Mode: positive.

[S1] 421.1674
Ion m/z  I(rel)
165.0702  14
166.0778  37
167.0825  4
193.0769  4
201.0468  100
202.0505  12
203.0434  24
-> Likely formula C25H25ClN2O2 ([M+H]+, ion C25H26ClN2O2+). Class: Benzene and substituted derivatives. Confidence 0.99. RT 5.0 min.
Peak formulas, by exact mass: 201.0468 C13H10Cl+ | 166.0778 C13H10+• | 165.0702 C13H9+
Candidates for C25H25ClN2O2 [M+H]+, with the chance of each: O=C(O)c1ccc(CN2CCN(C(c3ccccc3)c3ccc(Cl)cc3)CC2)cc1 0.13 | Clc1ccc(C(c2ccccc2)N2CCN(Cc3ccc4c(c3)OCO4)CC2)cc1 (in silico) 0.05 | none of these 0.82

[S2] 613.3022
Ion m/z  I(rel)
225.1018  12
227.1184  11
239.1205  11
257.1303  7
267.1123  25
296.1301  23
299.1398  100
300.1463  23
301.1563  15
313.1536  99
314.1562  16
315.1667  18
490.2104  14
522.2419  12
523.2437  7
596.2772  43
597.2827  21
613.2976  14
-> Likely formula C35H40N4O6 ([M+H]+, ion C35H41N4O6+). Class: Tetrapyrroles and derivatives. Confidence 0.95. RT 5.1 min.
Peak formulas, by exact mass: 613.2976 C35H41N4O6+ (precursor) | 596.2772 C35H38N3O6+ (loss of NH3) | 522.2419 C32H32N3O4+ (loss of C3H9NO2) | 490.2104 C28H30N2O6+• | 315.1667 C13H23N4O5+ | 313.1536 C18H21N2O3+ | 301.1563 C17H21N2O3+ | 300.1463 C14H22NO6+ | 299.1398 C17H19N2O3+ | 296.1301 C18H18NO3+ | 267.1123 C16H15N2O2+ | 257.1303 C15H17N2O2+ | 227.1184 C14H15N2O+ | 225.1018 C14H13N2O+
Candidates for C35H40N4O6 [M+H]+, with the chance of each: C=CC1=C(C)C(=Cc2[nH]c(CC3N=C(C=C4NC(=O)C(C)=C4C=C)C(C)=C3CCC(=O)OC)c(CCC(=O)OC)c2C)NC1=O (in silico) 0.13 | none of these 0.87

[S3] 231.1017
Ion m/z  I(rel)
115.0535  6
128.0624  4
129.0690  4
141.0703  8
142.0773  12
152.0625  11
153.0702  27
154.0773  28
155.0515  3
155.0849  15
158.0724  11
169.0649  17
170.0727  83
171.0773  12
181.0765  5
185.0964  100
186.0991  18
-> Likely formula C14H14O3 ([M+H]+, ion C14H15O3+). Class: Naphthalenes. Confidence 0.97. RT 5.0 min.
Peak formulas, by exact mass: 185.0964 C13H13O+ (loss of CH2O2) | 170.0727 C12H10O+• | 169.0649 C12H9O+ (loss of C2H6O2) | 158.0724 C11H10O+• | 155.0849 C12H11+ (loss of C2H4O3) | 154.0773 C12H10+• | 153.0702 C12H9+ (loss of C2H6O3) | 152.0625 C12H8+• | 142.0773 C11H10+• | 141.0703 C11H9+ (loss of C3H6O3) | 115.0535 C9H7+

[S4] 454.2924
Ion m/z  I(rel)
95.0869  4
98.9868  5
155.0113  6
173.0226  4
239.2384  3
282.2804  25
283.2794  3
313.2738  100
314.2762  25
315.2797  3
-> LPE 16:0, C21H44NO7P, [M+H]+; lysophosphatidylethanolamine by its class-specific fragments. The spectrum gives chain length, not branching or attachment site. RT 6.4 min.
Peak formulas, by exact mass: 313.2738 C19H37O3+ | 282.2804 C18H36NO+ | 155.0113 C3H8O5P+

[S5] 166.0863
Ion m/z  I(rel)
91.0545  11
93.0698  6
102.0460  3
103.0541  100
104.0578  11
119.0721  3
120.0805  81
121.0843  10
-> The ion is C9H12NO2+. Confidence 1.00. RT 0.5 min.
Peak formulas, by exact mass: 120.0805 C8H10N+ (loss of CH2O2) | 103.0541 C8H7+ (loss of CH5NO2) | 93.0698 C7H9+ (loss of C2H3NO2) | 91.0545 C7H7+ (loss of C2H5NO2)

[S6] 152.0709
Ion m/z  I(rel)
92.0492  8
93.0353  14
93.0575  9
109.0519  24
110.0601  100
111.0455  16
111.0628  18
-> Acetaminophen, CC(=O)Nc1ccc(O)cc1; C8H9NO2, [M+H]+. No standard was run. Confidence 0.95. RT 0.7 min.
Peak formulas, by exact mass: 110.0601 C6H8NO+ (loss of C2H2O) | 109.0519 C6H7NO+• | 92.0492 C6H6N+ (loss of C2H4O2)
Candidates for C8H9NO2 [M+H]+, with the chance of each: Acetaminophen, CC(=O)Nc1ccc(O)cc1 0.95 | none of these 0.05

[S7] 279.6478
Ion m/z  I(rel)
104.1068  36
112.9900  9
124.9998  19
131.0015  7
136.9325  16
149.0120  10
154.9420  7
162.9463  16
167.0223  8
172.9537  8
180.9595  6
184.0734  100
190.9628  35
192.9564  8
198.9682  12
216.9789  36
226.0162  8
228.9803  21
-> No annotation. RT 6.4 min.

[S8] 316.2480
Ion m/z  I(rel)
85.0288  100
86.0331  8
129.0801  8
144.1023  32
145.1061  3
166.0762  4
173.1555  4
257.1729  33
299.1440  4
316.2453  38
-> [M+H]+ of CAR 10:0, C17H33NO4 (rule-based lipid annotation). RT 4.9 min.
Peak formulas, by exact mass: 316.2453 C17H34NO4+ (precursor) | 144.1023 C7H14NO2+ | 85.0288 C4H5O2+

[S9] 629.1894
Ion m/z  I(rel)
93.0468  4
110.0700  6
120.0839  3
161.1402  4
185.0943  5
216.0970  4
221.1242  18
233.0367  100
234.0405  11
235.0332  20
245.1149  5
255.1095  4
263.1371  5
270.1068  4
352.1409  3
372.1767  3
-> No annotation. RT 3.8 min.

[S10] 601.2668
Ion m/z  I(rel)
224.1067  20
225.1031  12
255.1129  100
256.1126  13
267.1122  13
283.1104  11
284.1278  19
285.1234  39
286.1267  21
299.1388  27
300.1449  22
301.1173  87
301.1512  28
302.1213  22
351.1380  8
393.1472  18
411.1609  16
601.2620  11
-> Likely formula C33H36N4O7 ([M+H]+, ion C33H37N4O7+). Class: Tetrapyrroles and derivatives. Confidence 0.95. RT 3.8 min.
Peak formulas, by exact mass: 601.2620 C33H37N4O7+ (precursor) | 411.1609 C27H23O4+ | 351.1380 C25H19O2+ | 301.1512 C12H21N4O5+ | 301.1173 C16H17N2O4+ | 300.1449 C14H22NO6+ | 299.1388 C17H19N2O3+ | 286.1267 C11H18N4O5+• | 285.1234 C16H17N2O3+ | 284.1278 C17H18NO3+ | 283.1104 C19H13N3+• | 267.1122 C16H15N2O2+ | 256.1126 C19H14N+ | 255.1129 C15H15N2O2+ | 225.1031 C14H13N2O+ | 224.1067 C15H14NO+

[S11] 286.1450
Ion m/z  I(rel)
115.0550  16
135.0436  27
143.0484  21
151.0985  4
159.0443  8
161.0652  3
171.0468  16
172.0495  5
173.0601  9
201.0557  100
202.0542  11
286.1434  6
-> Neutral formula C17H19NO3 ([M+H]+); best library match Piperine, SMILES C1CCN(C(=O)C=CC=Cc2ccc3c(c2)OCO3)CC1. Stereochemistry is not determined. RT 5.5 min.
Peak formulas, by exact mass: 286.1434 C17H20NO3+ (precursor) | 201.0557 C12H9O3+ (piece *C(=O)C=CC=Cc1ccc2c(c1)OCO2) | 173.0601 C11H9O2+ (piece *C=CC=Cc1ccc2c(c1)OCO2) | 159.0443 C10H7O2+ | 135.0436 C8H7O2+ | 115.0550 C9H7+

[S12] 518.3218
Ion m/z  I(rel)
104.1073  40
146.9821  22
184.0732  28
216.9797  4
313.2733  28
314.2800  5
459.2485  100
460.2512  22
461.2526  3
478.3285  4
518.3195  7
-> Level 3: C24H50NO7P | [M+Na]+ | LPC 16:0 or isomer. Class: lysophosphatidylcholine. RT 6.6 min.
Peak formulas, by exact mass: 518.3195 C24H50NNaO7P+ (precursor) | 459.2485 C21H41NaO7P+ (loss of C3H9N) | 313.2733 C19H37O3+ | 146.9821 C2H5NaO4P+ | 104.1073 C5H14NO+

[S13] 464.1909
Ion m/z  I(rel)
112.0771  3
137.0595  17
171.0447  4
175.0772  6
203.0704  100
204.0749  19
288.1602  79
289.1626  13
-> Likely formula C23H29NO9 ([M+H]+, ion C23H30NO9+). Confidence 0.97. RT 4.0 min.
Peak formulas, by exact mass: 288.1602 C17H22NO3+ | 203.0704 C12H11O3+ | 137.0595 C8H9O2+
Candidates for C23H29NO9 [M+H]+, with the chance of each: COc1cc(C=CC=CC(=O)N2CCCCC2)ccc1OC1OC(C(=O)O)C(O)C(O)C1O (in silico) 0.21 | COc1ccc(C=CC=CC(=O)N2CCCCC2)cc1OC1OC(C(=O)O)C(O)C(O)C1O (in silico) 0.03 | none of these 0.76

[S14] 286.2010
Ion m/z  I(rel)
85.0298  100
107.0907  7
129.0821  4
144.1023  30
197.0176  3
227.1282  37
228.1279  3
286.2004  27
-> Lipid: CAR 8:1 (C15H27NO4, [M+H]+). RT 3.6 min.
Peak formulas, by exact mass: 286.2004 C15H28NO4+ (precursor) | 227.1282 C12H19O4+ (loss of C3H9N) | 144.1023 C7H14NO2+

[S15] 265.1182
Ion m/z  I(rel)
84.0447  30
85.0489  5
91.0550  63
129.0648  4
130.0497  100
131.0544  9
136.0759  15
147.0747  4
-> C13H16N2O4, seen as [M+H]+. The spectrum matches Phenylacetylglutamine, NC(=O)CCC(NC(=O)Cc1ccccc1)C(=O)O (MSI level 2). Regioisomers cannot be ruled out by MS2. Class: Organic acids and derivatives / Carboxylic acids and derivatives. RT 1.6 min.
Peak formulas, by exact mass: 136.0759 C8H10NO+ (piece *NC(=O)Cc1ccccc1) | 130.0497 C5H8NO3+ (piece *C(CCC(N)=O)C(=O)O) | 91.0550 C7H7+ benzyl/tropylium | 84.0447 C4H6NO+

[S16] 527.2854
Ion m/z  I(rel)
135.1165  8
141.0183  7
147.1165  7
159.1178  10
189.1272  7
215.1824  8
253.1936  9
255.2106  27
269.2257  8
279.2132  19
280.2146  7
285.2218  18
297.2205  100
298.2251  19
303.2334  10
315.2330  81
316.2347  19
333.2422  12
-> Likely formula C27H42O10 ([M+H]+, ion C27H43O10+). Class: Steroids and steroid derivatives. Confidence 0.98. RT 4.5 min.
Peak formulas, by exact mass: 333.2422 C21H33O3+ | 315.2330 C21H31O2+ | 303.2334 C20H31O2+ | 297.2205 C21H29O+ | 285.2218 C20H29O+ | 279.2132 C21H27+ | 269.2257 C20H29+ | 255.2106 C19H27+ | 189.1272 C13H17O+ | 159.1178 C12H15+ | 147.1165 C11H15+ | 141.0183 C6H5O4+ | 135.1165 C10H15+
Candidates for C27H42O10 [M+H]+, with the chance of each: CC12CCC(O)CC1CCC1C2CCC2(C)C1CCC2(O)C(=O)COC1OC(C(=O)O)C(O)C(O)C1O 0.15 | CC12CCC(OC3OC(C(=O)O)C(O)C(O)C3O)CC1CCC1C2CCC2(C)C1CCC2(O)C(=O)CO 0.07 | CC12CC(=O)C3C(CCC4CC(OC5OC(C(=O)O)C(O)C(O)C5O)CCC43C)C1CCC2C(O)CO 0.07 | none of these 0.71

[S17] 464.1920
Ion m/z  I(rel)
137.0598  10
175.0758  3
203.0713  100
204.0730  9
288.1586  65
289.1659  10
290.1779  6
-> Likely formula C23H29NO9 ([M+H]+, ion C23H30NO9+). Confidence 0.96. RT 3.9 min.
Peak formulas, by exact mass: 289.1659 C14H25O6+ | 288.1586 C17H22NO3+ | 203.0713 C12H11O3+ | 137.0598 C8H9O2+
Candidates for C23H29NO9 [M+H]+, with the chance of each: COc1cc(C=CC=CC(=O)N2CCCCC2)ccc1OC1OC(C(=O)O)C(O)C(O)C1O (in silico) 0.21 | COc1ccc(C=CC=CC(=O)N2CCCCC2)cc1OC1OC(C(=O)O)C(O)C(O)C1O (in silico) 0.03 | none of these 0.76

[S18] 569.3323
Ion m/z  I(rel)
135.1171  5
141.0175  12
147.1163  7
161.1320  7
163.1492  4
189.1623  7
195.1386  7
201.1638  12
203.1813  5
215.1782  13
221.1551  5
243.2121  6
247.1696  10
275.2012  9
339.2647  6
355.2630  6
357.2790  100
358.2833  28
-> Neutral formula C30H48O10 ([M+H]+); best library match 23-carboxy-7-hydroxy-24-norcholan-3-yl b-D-glucopyranosiduronic acid, SMILES CC(CCC(=O)O)C1CCC2C3C(O)CC4CC(OC5OC(C(=O)O)C(O)C(O)C5O)CCC4(C)C3CCC12C. Regioisomers cannot be ruled out by MS2. (Lipids and lipid-like molecules > Steroids and steroid derivatives). RT 5.2 min.
Peak formulas, by exact mass: 357.2790 C24H37O2+ | 355.2630 C24H35O2+ | 275.2012 C18H27O2+ | 247.1696 C16H23O2+ | 243.2121 C18H27+ | 221.1551 C14H21O2+ | 201.1638 C15H21+ | 195.1386 C12H19O2+ | 163.1492 C12H19+ | 161.1320 C12H17+ | 147.1163 C11H15+ | 141.0175 C6H5O4+ | 135.1171 C10H15+

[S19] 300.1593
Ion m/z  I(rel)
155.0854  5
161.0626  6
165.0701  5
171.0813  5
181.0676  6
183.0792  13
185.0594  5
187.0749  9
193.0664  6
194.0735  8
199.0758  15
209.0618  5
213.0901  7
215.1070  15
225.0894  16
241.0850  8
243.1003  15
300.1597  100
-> Neutral formula C18H21NO3 ([M+H]+); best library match Codeine, SMILES OC1C=CC2C3Cc4ccc(OC)c5c4C2(CCN3C)C1O5. No standard was run, so an isomer is possible. Class: Alkaloids and derivatives / Morphinans. RT 1.3 min.
Peak formulas, by exact mass: 300.1597 C18H22NO3+ (precursor) | 241.0850 C15H13O3+ (loss of C3H9N) | 215.1070 C14H15O2+ (loss of C4H7NO) | 213.0901 C14H13O2+ (loss of C4H9NO) | 199.0758 C13H11O2+ | 194.0735 C14H10O+• | 187.0749 C12H11O2+ | 185.0594 C12H9O2+ | 171.0813 C12H11O+ | 165.0701 C13H9+ | 155.0854 C12H11+

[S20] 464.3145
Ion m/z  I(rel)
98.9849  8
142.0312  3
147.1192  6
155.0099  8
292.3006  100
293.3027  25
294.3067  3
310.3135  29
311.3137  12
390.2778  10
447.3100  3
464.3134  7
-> Likely formula C23H46NO6P ([M+H]+, ion C23H47NO6P+). Class: Glycerophospholipids. Confidence 0.99. RT 6.8 min.
Peak formulas, by exact mass: 464.3134 C23H47NO6P+ (precursor) | 390.2778 C20H41NO4P+ (loss of C3H6O2) | 292.3006 C20H38N+ | 155.0099 C3H8O5P+ | 98.9849 H4O4P+
Candidates for C23H46NO6P [M+H]+, with the chance of each: CCCCCC=CCC=CCCCCCCCCNCCOP(=O)(O)OCC(O)CO (in silico) 0.14 | none of these 0.86

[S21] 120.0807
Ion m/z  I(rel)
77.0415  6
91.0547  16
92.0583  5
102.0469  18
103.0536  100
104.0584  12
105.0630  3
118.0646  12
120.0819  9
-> The ion is C8H10N+. Confidence 1.00. RT 0.5 min.
Peak formulas, by exact mass: 120.0819 C8H10N+ (precursor) | 103.0536 C8H7+ (loss of NH3) | 102.0469 C8H6+• | 91.0547 C7H7+ (loss of CH3N)

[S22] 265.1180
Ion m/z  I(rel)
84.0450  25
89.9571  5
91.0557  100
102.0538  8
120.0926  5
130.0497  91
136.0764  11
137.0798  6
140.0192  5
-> Level 2: Phenylacetylglutamine | C13H16N2O4 | [M+H]+ | NC(=O)CCC(NC(=O)Cc1ccccc1)C(=O)O. Compound class: Organic acids and derivatives > Carboxylic acids and derivatives. RT 1.5 min.
Peak formulas, by exact mass: 136.0764 C8H10NO+ (piece *NC(=O)Cc1ccccc1) | 130.0497 C5H8NO3+ (piece *C(CCC(N)=O)C(=O)O) | 84.0450 C4H6NO+

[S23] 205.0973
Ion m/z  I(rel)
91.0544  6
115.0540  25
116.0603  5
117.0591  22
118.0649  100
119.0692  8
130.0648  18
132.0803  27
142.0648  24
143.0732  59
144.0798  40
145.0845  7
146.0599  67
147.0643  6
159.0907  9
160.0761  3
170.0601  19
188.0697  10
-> Level 2: Tryptophan | C11H12N2O2 | [M+H]+ | NC(Cc1c[nH]c2ccccc12)C(=O)O No standard was run, so an isomer is possible. RT 0.8 min.
Peak formulas, by exact mass: 170.0601 C11H8NO+ (loss of H2O + NH3) | 146.0599 C9H8NO+ (loss of C2H5NO) | 143.0732 C10H9N+• | 142.0648 C10H8N+ (loss of CH5NO2) | 132.0803 C9H10N+ (piece *Cc1c[nH]c2ccccc12) | 130.0648 C9H8N+ indolylmethyl (quinolinium) | 118.0649 C8H8N+ (piece *c1c[nH]c2ccccc12) | 115.0540 C9H7+ (loss of C2H6N2O2) | 91.0544 C7H7+

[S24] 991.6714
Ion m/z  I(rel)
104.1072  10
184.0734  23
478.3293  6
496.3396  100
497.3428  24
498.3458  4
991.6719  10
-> The ion is C48H101N2O14P2+. Class: Glycerophospholipids. Confidence 0.98. RT 6.6 min.
Peak formulas, by exact mass: 991.6719 C48H101N2O14P2+ (precursor) | 496.3396 C24H51NO7P+ | 478.3293 C24H49NO6P+ | 184.0734 C5H15NO4P+ | 104.1072 C5H14NO+

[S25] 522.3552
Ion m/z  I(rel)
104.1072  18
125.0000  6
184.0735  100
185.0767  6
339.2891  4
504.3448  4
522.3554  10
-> lysophosphatidylcholine; LPC 18:1; C26H52NO7P; [M+H]+. RT 6.7 min.
Peak formulas, by exact mass: 522.3554 C26H53NO7P+ (precursor) | 184.0735 C5H15NO4P+ | 125.0000 C2H6O4P+ | 104.1072 C5H14NO+

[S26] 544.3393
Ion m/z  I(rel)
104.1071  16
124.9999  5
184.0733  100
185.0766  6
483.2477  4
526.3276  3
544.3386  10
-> [M+H]+ of LPC 20:4, C28H50NO7P (rule-based lipid annotation). RT 6.3 min.
Peak formulas, by exact mass: 544.3386 C28H51NO7P+ (precursor) | 184.0733 C5H15NO4P+ | 124.9999 C2H6O4P+ | 104.1071 C5H14NO+

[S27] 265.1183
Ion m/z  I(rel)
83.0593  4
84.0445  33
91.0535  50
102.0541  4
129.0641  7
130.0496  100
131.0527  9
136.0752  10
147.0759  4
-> Neutral formula C13H16N2O4 ([M+H]+); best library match Phenylacetylglutamine, SMILES NC(=O)CCC(NC(=O)Cc1ccccc1)C(=O)O. No standard was run, so an isomer is possible. RT 1.5 min.
Peak formulas, by exact mass: 147.0759 C5H11N2O3+ (piece *NC(CCC(N)=O)C(=O)O) | 136.0752 C8H10NO+ (piece *NC(=O)Cc1ccccc1) | 130.0496 C5H8NO3+ (piece *C(CCC(N)=O)C(=O)O) | 91.0535 C7H7+ benzyl/tropylium | 84.0445 C4H6NO+

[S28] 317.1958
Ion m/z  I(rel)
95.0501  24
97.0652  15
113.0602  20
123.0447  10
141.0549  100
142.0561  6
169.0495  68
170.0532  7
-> Likely formula C16H28O6 ([M+H]+, ion C16H29O6+). Confidence 0.98. RT 5.8 min.
Peak formulas, by exact mass: 169.0495 C8H9O4+ | 141.0549 C7H9O3+ | 123.0447 C7H7O2+ | 113.0602 C6H9O2+ | 97.0652 C6H9O+ | 95.0501 C6H7O+

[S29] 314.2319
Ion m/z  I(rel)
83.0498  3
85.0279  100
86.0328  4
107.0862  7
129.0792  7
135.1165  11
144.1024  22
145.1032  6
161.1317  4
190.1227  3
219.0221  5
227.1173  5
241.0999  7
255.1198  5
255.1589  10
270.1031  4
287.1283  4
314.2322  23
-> Fragments are those of a acylcarnitine. Mass fits CAR 10:1, C17H31NO4, as [M+H]+. RT 4.6 min.
Peak formulas, by exact mass: 314.2322 C17H32NO4+ (precursor) | 255.1589 C14H23O4+ (loss of C3H9N) | 144.1024 C7H14NO2+ | 135.1165 C10H15+ | 107.0862 C8H11+ | 85.0279 C4H5O2+

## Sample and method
Source: Homo sapiens
Mass spectrometer: maXis
Material: plasma
Title: S aureus infection biomarkers
